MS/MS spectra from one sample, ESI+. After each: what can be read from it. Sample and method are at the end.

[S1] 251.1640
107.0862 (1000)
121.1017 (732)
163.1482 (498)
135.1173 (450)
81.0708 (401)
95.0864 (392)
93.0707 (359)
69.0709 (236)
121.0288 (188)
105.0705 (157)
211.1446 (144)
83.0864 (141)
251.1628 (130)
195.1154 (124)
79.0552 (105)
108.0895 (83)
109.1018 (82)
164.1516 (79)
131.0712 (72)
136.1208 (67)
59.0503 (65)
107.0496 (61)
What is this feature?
Likely formula C15H22O3 ([M+H]+, ion C15H23O3+). Elutes at 789 s.
Annotated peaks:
251.1628 precursor
163.1482 C12H19+
135.1173 C10H15+
131.0712 C6H11O3+
121.1017 C9H13+
121.0288 C7H5O2+
109.1018 C8H13+
107.0862 C8H11+
107.0496 C7H7O+
105.0705 C8H9+
95.0864 C7H11+
93.0707 C7H9+
83.0864 C6H11+
81.0708 C6H9+
79.0552 C6H7+
69.0709 C5H9+
59.0503 C3H7O+

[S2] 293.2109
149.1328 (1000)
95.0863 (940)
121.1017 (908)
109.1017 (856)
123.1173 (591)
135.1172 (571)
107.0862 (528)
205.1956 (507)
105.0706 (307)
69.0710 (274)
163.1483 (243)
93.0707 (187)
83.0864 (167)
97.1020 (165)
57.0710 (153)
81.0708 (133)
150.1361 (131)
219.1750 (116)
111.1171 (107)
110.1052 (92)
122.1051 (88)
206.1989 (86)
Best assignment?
Ion formula C18H29O3+; adduct and structure open. Elutes at 790 s.
Annotated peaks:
219.1750 C15H23O+
205.1956 C15H25+
163.1483 C12H19+
149.1328 C11H17+
135.1172 C10H15+
123.1173 C9H15+
121.1017 C9H13+
111.1171 C8H15+
109.1017 C8H13+
107.0862 C8H11+
105.0706 C8H9+
97.1020 C7H13+
95.0863 C7H11+
93.0707 C7H9+
83.0864 C6H11+
81.0708 C6H9+
69.0710 C5H9+
57.0710 C4H9+

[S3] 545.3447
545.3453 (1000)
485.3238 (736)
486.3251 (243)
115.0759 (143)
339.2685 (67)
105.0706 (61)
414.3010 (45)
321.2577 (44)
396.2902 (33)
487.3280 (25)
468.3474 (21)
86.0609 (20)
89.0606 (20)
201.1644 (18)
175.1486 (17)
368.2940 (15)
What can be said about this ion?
Likely formula C30H50O7 ([M+Na]+, ion C30H50NaO7+). Elutes at 790 s.
Annotated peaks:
545.3453 precursor
485.3238 C28H46NaO5+
115.0759 C6H11O2+
105.0706 C8H9+

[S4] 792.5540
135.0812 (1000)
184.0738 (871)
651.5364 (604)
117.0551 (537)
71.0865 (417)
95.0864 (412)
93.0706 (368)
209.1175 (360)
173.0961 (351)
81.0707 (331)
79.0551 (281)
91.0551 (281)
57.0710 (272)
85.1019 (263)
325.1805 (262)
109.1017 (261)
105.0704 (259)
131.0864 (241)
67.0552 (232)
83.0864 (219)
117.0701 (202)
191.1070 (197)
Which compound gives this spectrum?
Ion formula C45H79NO8P+; adduct and structure open. Elutes at 792 s.
Annotated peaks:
651.5364 C43H71O4+
209.1175 C12H17O3+
191.1070 C12H15O2+
184.0738 C5H15NO4P+
173.0961 C12H13O+
135.0812 C9H11O+
131.0864 C10H11+
117.0701 C9H9+
117.0551 C5H9O3+
109.1017 C8H13+
105.0704 C8H9+
95.0864 C7H11+
93.0706 C7H9+
91.0551 C7H7+
85.1019 C6H13+
83.0864 C6H11+
81.0707 C6H9+
79.0551 C6H7+
71.0865 C5H11+
67.0552 C5H7+
57.0710 C4H9+

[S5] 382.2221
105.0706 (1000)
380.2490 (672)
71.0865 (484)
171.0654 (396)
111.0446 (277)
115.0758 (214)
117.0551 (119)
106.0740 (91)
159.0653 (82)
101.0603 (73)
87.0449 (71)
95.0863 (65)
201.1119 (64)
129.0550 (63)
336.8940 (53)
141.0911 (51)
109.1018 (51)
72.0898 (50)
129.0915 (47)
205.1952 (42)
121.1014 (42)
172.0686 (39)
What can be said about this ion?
Likely formula C20H28O6 ([M+NH4]+, ion C20H32NO6+). Elutes at 793 s.
Annotated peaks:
205.1952 C15H25+
201.1119 C10H17O4+
171.0654 C8H11O4+
159.0653 C7H11O4+
141.0911 C8H13O2+
129.0915 C7H13O2+
129.0550 C6H9O3+
121.1014 C9H13+
117.0551 C5H9O3+
115.0758 C6H11O2+
111.0446 C6H7O2+
109.1018 C8H13+
105.0706 C8H9+
101.0603 C5H9O2+
95.0863 C7H11+
87.0449 C4H7O2+
71.0865 C5H11+

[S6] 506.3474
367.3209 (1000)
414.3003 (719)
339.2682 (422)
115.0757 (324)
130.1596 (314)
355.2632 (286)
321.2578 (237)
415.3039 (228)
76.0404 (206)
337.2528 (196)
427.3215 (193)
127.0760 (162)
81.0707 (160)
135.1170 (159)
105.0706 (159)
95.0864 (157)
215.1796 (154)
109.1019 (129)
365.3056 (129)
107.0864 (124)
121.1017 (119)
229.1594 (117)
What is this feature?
Likely formula C29H47NO6 ([M+H]+, ion C29H48NO6+). Elutes at 795 s.
Annotated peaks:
427.3215 C28H43O3+
414.3003 C26H40NO3+
367.3209 C23H43O3+
365.3056 C23H41O3+
355.2632 C24H35O2+
339.2682 C24H35O+
229.1594 C16H21O+
215.1796 C16H23+
135.1170 C10H15+
130.1596 C8H20N+
127.0760 C7H11O2+
121.1017 C9H13+
115.0757 C6H11O2+
109.1019 C8H13+
107.0864 C8H11+
105.0706 C8H9+
95.0864 C7H11+
81.0707 C6H9+
76.0404 C2H6NO2+
Chance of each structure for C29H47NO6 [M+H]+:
CCC(=O)OC1CC2C(CCC3CC(O)CCC32C)C2CCC(C(C)CCC(=O)NCC(=O)O)C12C (0.08)
CCC(=O)OC1CCC2(C)C(CCC3C2CC(O)C2(C)C(C(C)CCC(=O)NCC(=O)O)CCC32)C1 (in silico) (0.08)
other (0.84)

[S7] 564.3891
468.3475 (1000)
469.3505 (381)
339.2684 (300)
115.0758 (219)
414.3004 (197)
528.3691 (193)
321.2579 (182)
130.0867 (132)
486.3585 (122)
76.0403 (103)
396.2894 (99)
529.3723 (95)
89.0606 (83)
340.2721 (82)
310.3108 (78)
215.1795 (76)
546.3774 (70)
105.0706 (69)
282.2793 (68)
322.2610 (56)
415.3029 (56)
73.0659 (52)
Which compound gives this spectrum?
Likely formula C32H53NO7 ([M+H]+, ion C32H54NO7+). Elutes at 795 s.
Annotated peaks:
528.3691 C32H50NO5+
486.3585 C30H48NO4+
468.3475 C30H46NO3+
414.3004 C26H40NO3+
339.2684 C24H35O+
310.3108 C20H40NO+
282.2793 C18H36NO+
215.1795 C16H23+
130.0867 C6H12NO2+
115.0758 C6H11O2+
105.0706 C8H9+
76.0403 C2H6NO2+
73.0659 C4H9O+

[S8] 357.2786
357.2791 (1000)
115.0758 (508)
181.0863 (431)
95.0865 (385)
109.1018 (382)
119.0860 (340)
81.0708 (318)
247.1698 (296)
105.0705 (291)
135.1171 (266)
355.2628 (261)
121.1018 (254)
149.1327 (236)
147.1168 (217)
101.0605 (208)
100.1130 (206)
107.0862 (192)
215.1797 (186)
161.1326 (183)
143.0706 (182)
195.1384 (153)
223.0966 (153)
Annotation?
Ion formula C24H37O2+; adduct and structure open. Possibly formed in the source. Elutes at 795 s.
Annotated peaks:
357.2791 precursor
247.1698 C16H23O2+
215.1797 C16H23+
195.1384 C12H19O2+
161.1326 C12H17+
149.1327 C11H17+
147.1168 C11H15+
135.1171 C10H15+
121.1018 C9H13+
119.0860 C9H11+
115.0758 C6H11O2+
109.1018 C8H13+
107.0862 C8H11+
105.0705 C8H9+
101.0605 C5H9O2+
95.0865 C7H11+
81.0708 C6H9+

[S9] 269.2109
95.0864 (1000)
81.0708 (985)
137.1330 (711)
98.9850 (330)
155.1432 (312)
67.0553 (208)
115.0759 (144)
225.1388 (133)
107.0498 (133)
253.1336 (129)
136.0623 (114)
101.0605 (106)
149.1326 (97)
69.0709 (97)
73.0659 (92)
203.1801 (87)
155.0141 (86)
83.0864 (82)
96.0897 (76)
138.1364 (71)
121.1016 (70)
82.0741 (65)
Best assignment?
Ion formula C16H29O3+; adduct and structure open. Elutes at 796 s.
Annotated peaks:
203.1801 C15H23+
155.1432 C10H19O+
149.1326 C11H17+
137.1330 C10H17+
121.1016 C9H13+
115.0759 C6H11O2+
107.0498 C7H7O+
101.0605 C5H9O2+
95.0864 C7H11+
83.0864 C6H11+
81.0708 C6H9+
73.0659 C4H9O+
69.0709 C5H9+
67.0553 C5H7+

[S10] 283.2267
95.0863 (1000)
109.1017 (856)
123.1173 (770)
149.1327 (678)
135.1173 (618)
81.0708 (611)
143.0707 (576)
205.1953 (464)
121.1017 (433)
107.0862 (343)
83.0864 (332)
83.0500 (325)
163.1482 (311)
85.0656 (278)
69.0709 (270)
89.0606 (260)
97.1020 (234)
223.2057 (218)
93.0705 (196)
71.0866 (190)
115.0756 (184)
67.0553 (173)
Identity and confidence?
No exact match. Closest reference: FA 16:1 ([M+H-H2O]+ 237.2213), shifted by +46.0055 (+CH2O2). (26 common, 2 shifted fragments) Ion formula C17H31O3+. The link is tentative. Elutes at 796 s.
Annotated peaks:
163.1482 C12H19+
149.1327 C11H17+
135.1173 C10H15+
123.1173 C9H15+
121.1017 C9H13+
115.0756 C6H11O2+
109.1017 C8H13+
107.0862 C8H11+
97.1020 C7H13+
95.0863 C7H11+
93.0705 C7H9+
85.0656 C5H9O+
83.0864 C6H11+
81.0708 C6H9+
71.0866 C5H11+
69.0709 C5H9+
67.0553 C5H7+

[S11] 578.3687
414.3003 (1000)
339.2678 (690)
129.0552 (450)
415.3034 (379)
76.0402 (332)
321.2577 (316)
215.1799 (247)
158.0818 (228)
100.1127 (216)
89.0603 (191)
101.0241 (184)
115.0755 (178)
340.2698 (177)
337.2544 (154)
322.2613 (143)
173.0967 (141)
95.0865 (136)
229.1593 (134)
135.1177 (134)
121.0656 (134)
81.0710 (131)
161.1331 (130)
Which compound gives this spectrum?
Likely formula C32H51NO8 ([M+H]+, ion C32H52NO8+). Elutes at 797 s.
Annotated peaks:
414.3003 C26H40NO3+
339.2678 C24H35O+
337.2544 C24H33O+
321.2577 C24H33+
229.1593 C16H21O+
215.1799 C16H23+
173.0967 C12H13O+
161.1331 C12H17+
158.0818 C7H12NO3+
135.1177 C10H15+
129.0552 C6H9O3+
121.0656 C8H9O+
115.0755 C6H11O2+
101.0241 C4H5O3+
100.1127 C6H14N+
95.0865 C7H11+
81.0710 C6H9+
76.0402 C2H6NO2+

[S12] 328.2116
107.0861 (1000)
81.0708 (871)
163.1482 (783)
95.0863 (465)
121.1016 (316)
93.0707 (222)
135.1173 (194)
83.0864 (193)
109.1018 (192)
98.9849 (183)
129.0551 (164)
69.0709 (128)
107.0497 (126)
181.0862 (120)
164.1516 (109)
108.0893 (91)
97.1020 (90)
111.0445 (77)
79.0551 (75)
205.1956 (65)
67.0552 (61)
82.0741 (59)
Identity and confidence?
Ion formula C17H30NO5+; adduct and structure open. Elutes at 798 s.
Annotated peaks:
205.1956 C15H25+
181.0862 C10H13O3+
163.1482 C12H19+
135.1173 C10H15+
129.0551 C6H9O3+
121.1016 C9H13+
111.0445 C6H7O2+
109.1018 C8H13+
107.0861 C8H11+
107.0497 C7H7O+
97.1020 C7H13+
95.0863 C7H11+
93.0707 C7H9+
83.0864 C6H11+
81.0708 C6H9+
79.0551 C6H7+
69.0709 C5H9+
67.0552 C5H7+

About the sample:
Organism: Fusarium fujikuroi
Acquired on: Q Exactive
Medium: high-nitrogen ICI medium (60 mM NH4NO3)
Material: culture extract
Treatment: unconditioned medium control
Study: Fusarium
Accession: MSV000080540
